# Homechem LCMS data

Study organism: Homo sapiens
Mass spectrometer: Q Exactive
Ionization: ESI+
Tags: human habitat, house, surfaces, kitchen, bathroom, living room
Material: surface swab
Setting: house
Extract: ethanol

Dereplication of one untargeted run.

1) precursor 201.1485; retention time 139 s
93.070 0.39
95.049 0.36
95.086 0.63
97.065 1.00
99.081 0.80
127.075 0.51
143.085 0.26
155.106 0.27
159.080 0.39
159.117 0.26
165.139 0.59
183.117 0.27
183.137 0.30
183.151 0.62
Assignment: Ion C11H21O3+, likely [M+H]+ of C11H20O3; structure open.

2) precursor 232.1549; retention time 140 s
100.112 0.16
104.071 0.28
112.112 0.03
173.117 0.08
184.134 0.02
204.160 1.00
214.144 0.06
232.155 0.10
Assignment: Composition C11H22NO4+; not identified further. Likely class: Carboxylic acids and derivatives.

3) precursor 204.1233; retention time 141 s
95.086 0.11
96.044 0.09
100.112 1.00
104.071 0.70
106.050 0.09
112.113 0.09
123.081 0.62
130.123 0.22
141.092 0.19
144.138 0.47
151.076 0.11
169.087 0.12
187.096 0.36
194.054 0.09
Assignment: Composition C9H18NO4+; not identified further.

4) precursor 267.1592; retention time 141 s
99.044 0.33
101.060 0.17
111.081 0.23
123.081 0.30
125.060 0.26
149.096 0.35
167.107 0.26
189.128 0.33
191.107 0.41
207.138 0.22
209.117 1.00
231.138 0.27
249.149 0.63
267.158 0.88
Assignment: No confident match or formula.

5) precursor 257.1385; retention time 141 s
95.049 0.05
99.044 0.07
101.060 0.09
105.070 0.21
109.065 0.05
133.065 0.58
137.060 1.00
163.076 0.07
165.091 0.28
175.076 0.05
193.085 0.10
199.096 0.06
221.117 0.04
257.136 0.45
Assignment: Ion C13H21O5+, likely [M+H]+ of C13H20O5; structure open.
Ranked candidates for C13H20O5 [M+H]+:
- 0.17 2-[4-(3-Hydroxypropyl)-2-methoxyphenoxy]-1,3-propanediol, COc1cc(CCCO)ccc1OC(CO)CO
- 0.83 something else

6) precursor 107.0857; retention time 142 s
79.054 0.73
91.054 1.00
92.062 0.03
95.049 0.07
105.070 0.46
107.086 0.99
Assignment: Composition C8H11+; not identified further.

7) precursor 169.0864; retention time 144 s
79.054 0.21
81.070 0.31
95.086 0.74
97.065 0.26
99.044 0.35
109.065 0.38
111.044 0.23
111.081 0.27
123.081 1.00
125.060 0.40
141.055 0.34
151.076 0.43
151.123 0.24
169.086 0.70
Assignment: Composition C9H13O3+; not identified further.

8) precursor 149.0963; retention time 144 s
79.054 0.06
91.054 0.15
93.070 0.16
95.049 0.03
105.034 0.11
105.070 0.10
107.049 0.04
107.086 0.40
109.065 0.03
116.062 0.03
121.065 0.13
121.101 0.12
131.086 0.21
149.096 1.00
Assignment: Composition C10H13O+; not identified further.
